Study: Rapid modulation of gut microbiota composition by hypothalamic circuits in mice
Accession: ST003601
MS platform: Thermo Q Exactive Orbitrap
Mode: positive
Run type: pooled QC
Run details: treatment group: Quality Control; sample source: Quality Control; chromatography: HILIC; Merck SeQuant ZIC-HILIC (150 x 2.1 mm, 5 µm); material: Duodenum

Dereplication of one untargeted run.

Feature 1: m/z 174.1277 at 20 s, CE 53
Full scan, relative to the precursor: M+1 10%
strong (>30%): 174.128 [precursor] 86.097 [C5H12N+ loss of C7H4] 144.081 [C10H10N+ loss of C2H6]
medium (5-30%): 91.054 [C7H7+ loss of C5H9N] 87.100 118.066 [C8H8N+ loss of C4H8]
Assignment: Ion formula C12H16N+; adduct and structure open.

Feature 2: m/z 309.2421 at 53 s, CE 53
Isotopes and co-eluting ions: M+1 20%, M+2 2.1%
strong (>30%): 277.216 [C18H29O2+ loss of CH4O] 67.054 [C5H7+] 81.034 [C5H5O+] 79.054 [C6H7+] 53.039 [C4H5+] 81.070 [C6H9+]
medium (5-30%): 55.055 [C4H7+] 95.049 [C6H7O+] 309.242 [precursor] 91.054 [C7H7+] 92.003 69.070 [C5H9+] 93.070 [C7H9+] 95.086 [C7H11+] 179.144 [C12H19O+] 107.086 [C8H11+] 136.062 105.070 [C8H9+]
Assignment: Ion formula C19H33O3+; adduct and structure open.

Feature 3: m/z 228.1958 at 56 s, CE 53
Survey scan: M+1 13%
strong (>30%): 67.054 [C5H7+] 95.086 [C7H11+] 55.055 [C4H7+] 81.070 [C6H9+] 109.101 [C8H13+] 175.148 [C13H19+ loss of 2 H2O + NH3] 83.086 [C6H11+]
medium (5-30%): 193.159 [C13H21O+ loss of H2O + NH3] 69.070 [C5H9+] 79.054 [C6H7+] 228.196 [precursor] 97.101 [C7H13+] 93.070 [C7H9+] 92.001 211.170 [C13H23O2+ loss of NH3] 53.003 [C3HO+] 151.149 [C11H19+ loss of C2H7NO2] 119.086 [C9H11+]
Assignment: Ion formula C13H26NO2+; adduct and structure open.

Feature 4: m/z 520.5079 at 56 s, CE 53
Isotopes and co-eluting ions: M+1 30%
strong (>30%): 520.509 [precursor] 264.269 [C18H34N+] 82.065 [C5H8N+]
medium (5-30%): 67.054 [C5H7+] 79.054 [C6H7+] 80.050 [C5H6N+] 56.050 [C3H6N+] 55.055 [C4H7+] 81.057 67.042 96.081 [C6H10N+] 81.070 [C6H9+] 57.070 [C4H9+] 94.065 [C6H8N+] 95.073 93.070 [C7H9+] 95.049 [C6H7O+] 95.086 [C7H11+]
Assignment: Ion formula C34H66NO2+; adduct and structure open. Class: Sphingolipids.

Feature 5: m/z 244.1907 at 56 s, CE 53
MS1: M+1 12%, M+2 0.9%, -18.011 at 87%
strong (>30%): 55.055 [C4H7+] 81.070 [C6H9+] 67.054 [C5H7+] 181.159 [C12H21O+ loss of CH5NO2] 69.070 [C5H9+] 79.054 [C6H7+] 95.086 [C7H11+] 83.086 [C6H11+] 93.070 [C7H9+] 163.149 [C12H19+ loss of CH7NO3]
medium (5-30%): 97.102 [C7H13+] 91.055 [C7H7+] 72.045 [C3H6NO+] 107.086 [C8H11+] 55.018 [C3H3O+] 57.070 [C4H9+] 92.002 244.191 [precursor]
Assignment: Ion C13H26NO3+, likely [M+H]+ of C13H25NO3; structure open.

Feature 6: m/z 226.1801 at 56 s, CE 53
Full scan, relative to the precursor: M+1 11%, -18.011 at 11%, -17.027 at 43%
strong (>30%): 81.070 [C6H9+] 67.054 [C5H7+] 55.055 [C4H7+] 79.054 [C6H7+] 95.086 [C7H11+] 173.133 [C13H17+ loss of 2 H2O + NH3] 226.181 [precursor] 93.070 [C7H9+] 91.054 [C7H7+] 107.085 [C8H11+] 209.155 [C13H21O2+ loss of NH3]
medium (5-30%): 131.086 [C10H11+ loss of C3H13NO2] 69.070 [C5H9+] 83.086 [C6H11+] 105.070 [C8H9+] 95.049 [C6H7O+] 163.149 [C12H19+ loss of CH5NO2] 92.006
Assignment: Ion formula C13H24NO2+; adduct and structure open.

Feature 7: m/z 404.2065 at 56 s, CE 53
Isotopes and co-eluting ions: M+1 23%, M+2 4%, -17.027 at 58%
strong (>30%): 105.070 [C8H9+] 93.070 [C7H9+] 387.180 [C22H27O6+ loss of NH3] 91.054 [C7H7+] 95.049 [C6H7O+] 121.065 [C8H9O+]
medium (5-30%): 69.034 [C4H5O+] 79.054 [C6H7+] 105.045 267.123 [C14H19O5+] 103.054 [C8H7+] 83.049 [C5H7O+] 85.028 [C4H5O2+]
weak (<5%): 77.039 [C6H5+] 53.039 [C4H5+] 81.034 [C5H5O+] 57.034 [C3H5O+] 55.055
Assignment: Ion C22H30NO6+, likely [M+NH4]+ of C22H26O6; structure open.
Structure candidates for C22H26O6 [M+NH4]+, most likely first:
Cc1ccc(C2OC3COC(c4ccc(C)cc4)OC3C(C(O)CO)O2)cc1 0.47
Cc1cccc(C2OC3COC(c4cccc(C)c4)OC3C(C(O)CO)O2)c1 0.06
Cc1ccccc1C1OC2COC(c3ccccc3C)OC2C(C(O)CO)O1 0.05
Cc1ccc(C2OCC(C3OC(c4ccc(C)cc4)OC3C(O)CO)O2)cc1 0.04
something else 0.38

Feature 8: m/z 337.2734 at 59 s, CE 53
strong (>30%): 337.275 [precursor] 81.070 [C6H9+] 67.054 [C5H7+] 91.054 [C7H7+] 79.055 [C6H7+] 93.070 [C7H9+] 319.228 55.055 [C4H7+] 61.011 95.086 [C7H11+] 89.039 [C7H5+] 107.086 [C8H11+] 95.050 [C6H7O+] 69.070 [C5H9+]
medium (5-30%): 105.070 [C8H9+] 109.101 [C8H13+] 177.055 92.001
Assignment: Ion formula C21H37O3+; adduct and structure open.

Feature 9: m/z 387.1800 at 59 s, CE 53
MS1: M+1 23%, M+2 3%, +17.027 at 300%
strong (>30%): 105.070 [C8H9+]
medium (5-30%): 95.049 [C6H7O+] 79.054 [C6H7+] 103.054 [C8H7+] 91.054 [C7H7+] 93.070 [C7H9+] 121.065 [C8H9O+] 387.181 [precursor]
weak (<5%): 105.045 69.034 [C4H5O+] 53.039 [C4H5+] 77.039
Assignment: Ion formula C22H27O6+; adduct and structure open. Possibly an in-source product of 7.

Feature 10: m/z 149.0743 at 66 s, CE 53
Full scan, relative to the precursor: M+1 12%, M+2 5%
strong (>30%): 102.037 [C4H8NS+ loss of CH5NO] 92.004 61.011 [C2H5S+ loss of C3H8N2O] 78.037 [C2H8NS+ loss of C3H5NO] 149.075 [precursor] 72.045 [C3H6NO+ loss of C2H7NS] 83.980 64.036
Assignment: Ion formula C5H13N2OS+; adduct and structure open. Class: Carboxylic acids and derivatives.

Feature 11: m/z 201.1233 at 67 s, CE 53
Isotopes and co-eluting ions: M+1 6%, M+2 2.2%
strong (>30%): 70.065 [C4H8N+] 130.086 [C6H12NO2+ loss of C3H5NO] 84.081 [C5H10N+]
medium (5-30%): 201.123 [precursor] 92.000 92.005
weak (<5%): 147.938 65.890 90.014
Assignment: Ion C9H17N2O3+, likely [M+H]+ of C9H16N2O3; structure open.

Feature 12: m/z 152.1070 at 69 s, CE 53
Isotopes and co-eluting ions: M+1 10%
strong (>30%): 124.112 [C8H14N+ loss of CO] 152.107 [precursor]
medium (5-30%): 107.086 [C8H11+ loss of CH3NO] 108.081 [C7H10N+ loss of C2H4O] 109.089 94.065 [C6H8N+ loss of C3H6O] 67.054 [C5H7+ loss of C4H7NO] 82.065 [C5H8N+ loss of C4H6O] 55.055 [C4H7+ loss of C5H7NO] 58.065 [C3H8N+ loss of C6H6O] 91.054 [C7H7+ loss of C2H7NO]
weak (<5%): 79.054 [C6H7+ loss of C3H7NO] 65.039 [C5H5+ loss of C4H9NO] 83.086 137.083 96.081 122.096 105.070
Assignment: Ion formula C9H14NO+; adduct and structure open.

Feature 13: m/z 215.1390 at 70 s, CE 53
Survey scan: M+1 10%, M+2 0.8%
strong (>30%): 84.081 [C5H10N+] 144.102 [C7H14NO2+ loss of C3H5NO]
medium (5-30%): 215.139 [precursor]
weak (<5%): 155.118 92.002 70.065
Assignment: Ion formula C10H19N2O3+; adduct and structure open.

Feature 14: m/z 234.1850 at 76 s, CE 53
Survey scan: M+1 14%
strong (>30%): 234.185 [precursor]
medium (5-30%): 178.123 [C11H16NO+ loss of C4H8] 57.070 [C4H9+] 162.092 [C10H12NO+ loss of C5H12] 92.000
weak (<5%): 107.049 [C7H7O+] 218.153 92.006 204.139 [C13H18NO+ loss of C2H6] 91.055 [C7H7+] 107.073 [C7H9N+•] 135.081 [C9H11O+ loss of C6H13N] 90.123 81.991
Assignment: Ion C15H24NO+, likely [M+H]+ of C15H23NO; structure open.
Structure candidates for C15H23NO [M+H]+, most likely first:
2,6-ditert-butyl-4-methanimidoylphenol, CC(C)(C)c1cc(C=N)cc(C(C)(C)C)c1O 0.50
something else 0.50

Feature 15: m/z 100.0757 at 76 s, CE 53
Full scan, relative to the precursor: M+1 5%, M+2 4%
strong (>30%): 87.068 72.045 [C3H6NO+ loss of C2H4] 61.040
medium (5-30%): 58.065 [C3H8N+ loss of C2H2O] 70.065 [C4H8N+ loss of CH2O]
weak (<5%): 62.074
Assignment: Ion formula C5H10NO+; adduct and structure open.

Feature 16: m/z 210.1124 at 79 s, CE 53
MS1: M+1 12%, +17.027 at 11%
strong (>30%): 210.113 [precursor] 122.097 [C8H12N+ loss of C3H4O3] 166.086 [C9H12NO2+ loss of C2H4O] 164.107 [C10H14NO+ loss of CH2O2] 121.089 [C8H11N+•] 168.102 [C9H14NO2+ loss of C2H2O]
medium (5-30%): 152.071 [C8H10NO2+ loss of C3H6O] 108.081 [C7H10N+] 94.065 [C6H8N+] 92.000 120.081 [C8H10N+ loss of C3H6O3] 79.054 [C6H7+] 107.073 [C7H9N+•] 106.065 [C7H8N+] 92.007 134.097 [C9H12N+ loss of C2H4O3] 124.076 [C7H10NO+ loss of C4H6O2] 152.107 [C9H14NO+ loss of C2H2O2]
Assignment: Ion C11H16NO3+, likely [M+H]+ of C11H15NO3; structure open. Class: Carboxylic acids and derivatives.

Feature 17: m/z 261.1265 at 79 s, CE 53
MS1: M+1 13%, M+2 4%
strong (>30%): 99.026 [C5H7S+] 261.127 [precursor] 58.066 [C3H8N+] 72.081 [C4H10N+]
medium (5-30%): 58.995 [C2H3S+] 116.053 [C5H10NS+] 65.039 [C5H5+] 158.064 [C7H12NOS+] 55.055 [C4H7+] 82.065 [C5H8N+] 85.011 [C4H5S+] 102.037 [C4H8NS+] 68.050 [C4H6N+] 215.122 [C10H19N2OS+ loss of CH2O2]
weak (<5%): 83.073 86.097 73.011 158.117
Assignment: Ion C11H21N2O3S+, likely [M+H]+ of C11H20N2O3S; structure open.
Structure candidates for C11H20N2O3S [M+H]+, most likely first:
CC(C)C(NC(=O)C1CSC(C)(C)N1)C(=O)O (in silico) 0.19
something else 0.81

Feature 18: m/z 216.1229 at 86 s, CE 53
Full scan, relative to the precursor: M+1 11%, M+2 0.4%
strong (>30%): 95.086 [C7H11+]
medium (5-30%): 67.054 [C5H7+] 55.055 [C4H7+] 76.039 [C2H6NO2+] 159.102 [C8H15O3+ loss of C2H3NO] 123.081 [C8H11O+ loss of C2H7NO3] 216.123 [precursor]
weak (<5%): 93.070 [C7H9+] 141.091 [C8H13O2+ loss of C2H5NO2] 198.112
Assignment: Ion formula C10H18NO4+; adduct and structure open.

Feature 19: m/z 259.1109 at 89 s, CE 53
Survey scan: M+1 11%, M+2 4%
strong (>30%): 99.026 [C5H7S+] 259.111 [precursor] 70.065 [C4H8N+] 58.066 [C3H8N+]
medium (5-30%): 116.071 [C5H10NO2+] 58.995 [C2H3S+] 116.053 [C5H10NS+] 65.039 [C5H5+] 156.048 [C7H10NOS+] 82.065 [C5H8N+] 55.055 [C4H7+] 83.073 68.050 [C4H6N+]
weak (<5%): 202.053 [C8H12NO3S+ loss of C3H7N] 67.042 73.011 112.112 114.055
Assignment: Ion C11H19N2O3S+, likely [M+H]+ of C11H18N2O3S; structure open.
Structure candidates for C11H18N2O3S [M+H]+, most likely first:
CC1(C)NC(C(=O)N2CCCC2C(=O)O)CS1 (in silico) 0.19
something else 0.81

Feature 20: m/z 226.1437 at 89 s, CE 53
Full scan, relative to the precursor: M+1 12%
strong (>30%): 109.101 [C8H13+] 67.054 [C5H7+] 81.070 [C6H9+] 226.144 [precursor] 76.039
medium (5-30%): 123.117 [C9H15+] 79.054 [C6H7+] 55.055 [C4H7+] 69.070 [C5H9+] 180.138 [C11H18NO+ loss of CH2O2] 151.112 [C10H15O+ loss of C2H5NO2] 158.081 [C7H12NO3+ loss of C5H8] 65.039 [C5H5+] 170.081 [C8H12NO3+ loss of C4H8] 107.085 [C8H11+] 91.054 [C7H7+] 95.049 [C6H7O+]
weak (<5%): 105.070 [C8H9+]
Assignment: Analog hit: 3-hydroxy-4-decenoic acid | CCCCCC=CC(O)CC(=O)O | [M+H-H2O]+ | delta +57.0215 | +C2H3NO. That gives C12H20NO3+. Treat the relationship as a lead only.

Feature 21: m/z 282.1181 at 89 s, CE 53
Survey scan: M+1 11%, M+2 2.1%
strong (>30%): 189.040 [C7H9O6+ loss of C3H11NO2] 207.050 [C7H11O7+ loss of C3H9NO] 115.039 [C5H7O3+] 157.013 229.071 [C10H13O6+ loss of 2 H2O + NH3]
medium (5-30%): 101.023 [C4H5O3+] 55.018 [C3H3O+] 71.013 [C3H3O2+] 57.034 [C3H5O+] 143.034 [C6H7O4+] 87.044 [C4H7O2+] 129.018 [C5H5O4+] 265.092 [C10H17O8+ loss of NH3] 211.060 [C10H11O5+ loss of H9NO3] 282.120 [precursor] 59.049 [C3H7O+] 109.028 [C6H5O2+] 61.029 [C2H5O2+]
Assignment: Ion C10H20NO8+, likely [M+NH4]+ of C10H16O8; structure open.

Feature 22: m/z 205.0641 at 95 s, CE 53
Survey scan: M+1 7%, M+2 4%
strong (>30%): 85.011 [C4H5S+] 102.037 [C4H8NS+] 58.995 [C2H3S+] 102.055 [C4H8NO2+] 205.064 [precursor]
medium (5-30%): 56.050 [C3H6N+] 116.017 [C4H6NOS+ loss of C3H7NO2] 188.038 [C7H10NO3S+ loss of NH3] 99.044 [C5H7O2+] 68.050 [C4H6N+]
weak (<5%): 71.050 [C4H7O+] 143.071 [C7H11O3+ loss of H2N2S] 76.022 162.023 57.988 86.990 144.012 75.026
Assignment: Ion formula C7H13N2O3S+; adduct and structure open. Class: Carboxylic acids and derivatives.

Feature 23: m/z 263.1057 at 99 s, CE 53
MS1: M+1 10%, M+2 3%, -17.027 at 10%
strong (>30%): 99.026 [C5H7S+] 263.106 [precursor] 58.065 [C3H8N+]
medium (5-30%): 58.995 [C2H3S+] 65.039 [C5H5+] 116.053 [C5H10NS+] 74.060 [C3H8NO+] 82.065 [C5H8N+] 56.050 [C3H6N+] 55.055 [C4H7+]
weak (<5%): 68.050 [C4H6N+] 142.032 [C6H8NOS+] 120.066 [C4H10NO3+] 102.055 83.073 160.043 245.096 162.058
Assignment: Ion C10H19N2O4S+, likely [M+H]+ of C10H18N2O4S; structure open. Class: Carboxylic acids and derivatives.
Structure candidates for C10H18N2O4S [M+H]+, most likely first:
CC(O)C(NC(=O)C1CSC(C)(C)N1)C(=O)O (in silico) 0.15
something else 0.85

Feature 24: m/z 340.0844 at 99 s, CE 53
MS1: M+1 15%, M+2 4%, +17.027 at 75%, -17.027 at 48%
strong (>30%): 323.059 [C15H15O6S+ loss of NH3] 123.044 [C7H7O2+] 133.065 [C9H9O+] 70.065
medium (5-30%): 95.049 [C6H7O+] 107.049 [C7H7O+] 105.070 [C8H9+] 126.128 84.081 115.054 [C9H7+] 225.160 103.054 [C8H7+] 67.054 [C5H7+] 131.049 [C9H7O+] 197.165 79.054 [C6H7+] 55.018 [C3H3O+]
weak (<5%): 69.070 [C5H9+]
Assignment: Ion formula C15H18NO6S+; adduct and structure open.

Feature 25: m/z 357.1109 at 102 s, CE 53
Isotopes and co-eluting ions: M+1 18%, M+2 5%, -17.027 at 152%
strong (>30%): 123.044 [C7H7O2+] 323.058 133.065 [C9H9O+] 243.102 107.049 [C7H7O+] 105.070 [C8H9+]
medium (5-30%): 115.054 [C9H7+] 95.049 [C6H7O+] 103.054 [C8H7+] 67.054 [C5H7+] 79.054 [C6H7+] 84.081 [C5H10N+] 72.081 [C4H10N+] 340.086 [C15H18NO6S+ loss of NH3] 91.055 [C7H7+]
weak (<5%): 55.018 [C3H3O+] 65.039 [C5H5+] 92.002
Assignment: Ion formula C15H21N2O6S+; adduct and structure open. Another ion of the same compound would help confirm this.

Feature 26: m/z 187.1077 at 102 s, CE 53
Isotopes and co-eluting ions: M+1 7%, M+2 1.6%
strong (>30%): 70.065 [C4H8N+] 130.086 [C6H12NO2+ loss of C2H3NO]
medium (5-30%): 187.108 [precursor] 127.087 [C6H11N2O+ loss of C2H4O2] 98.060 [C5H8NO+ loss of C3H7NO2]
weak (<5%): 55.042 58.065 92.003 115.087 109.039
Assignment: Ion formula C8H15N2O3+; adduct and structure open.

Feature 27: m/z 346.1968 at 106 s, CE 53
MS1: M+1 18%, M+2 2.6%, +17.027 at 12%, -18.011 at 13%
strong (>30%): 74.060 [C3H8NO+] 328.186 [C15H26N3O5+ loss of H2O] 233.150 [C10H21N2O4+] 56.050 [C3H6N+] 86.097 [C5H12N+]
medium (5-30%): 215.103 [C9H15N2O4+] 86.060 [C4H8NO+] 58.065 [C3H8N+] 132.102 [C6H14NO2+] 92.001 57.034 [C3H5O+] 197.129 [C10H17N2O2+] 141.139 [C8H17N2+]
weak (<5%): 282.181 [C14H24N3O3+ loss of CH2O2 + H2O] 169.133 222.909 72.081 340.012
Assignment: Ion C15H28N3O6+, likely [M+H]+ of C15H27N3O6; structure open.

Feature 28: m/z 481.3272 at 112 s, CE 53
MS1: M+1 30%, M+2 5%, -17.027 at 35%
strong (>30%): 464.301 [C26H42NO6+ loss of NH3]
medium (5-30%): 91.054 [C7H7+] 142.078 [C11H10+•] 105.070 [C8H9+] 209.132 [C16H17+] 155.086 [C12H11+] 79.054 [C6H7+] 235.148 [C18H19+] 128.062 [C10H8+•] 141.070 [C11H9+] 169.101 [C13H13+] 143.086 [C11H11+] 157.101 [C12H13+] 76.040 [C2H6NO2+] 119.086 [C9H11+] 335.236 [C24H31O+] 317.226 [C24H29+] 446.292 [C26H40NO5+ loss of H2O + NH3]
Assignment: Ion C26H45N2O6+, likely [M+NH4]+ of C26H41NO6; structure open.
Structure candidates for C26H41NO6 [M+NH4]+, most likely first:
7-oxo-glycodeoxycholate, CC(CCC(=O)NCC(=O)O)C1CCC2C3C(=O)CC4CC(O)CCC4(C)C3CC(O)C12C 0.12
something else 0.88

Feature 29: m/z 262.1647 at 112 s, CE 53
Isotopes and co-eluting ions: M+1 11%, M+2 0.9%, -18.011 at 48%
strong (>30%): 123.117 [C9H15+] 81.070 [C6H9+]
medium (5-30%): 244.155 [C12H22NO4+ loss of H2O] 169.122 [C10H17O2+ loss of C2H7NO3] 79.054 [C6H7+] 67.054 [C5H7+] 109.101 [C8H13+] 151.113 [C10H15O+] 95.086 [C7H11+] 55.055 [C4H7+]
weak (<5%): 226.144 [C12H20NO3+ loss of 2 H2O] 187.133 [C10H19O3+ loss of C2H5NO2] 69.070 60.045 57.070 91.054 53.039 76.039
Assignment: Ion C12H24NO5+, likely [M+H]+ of C12H23NO5; structure open.
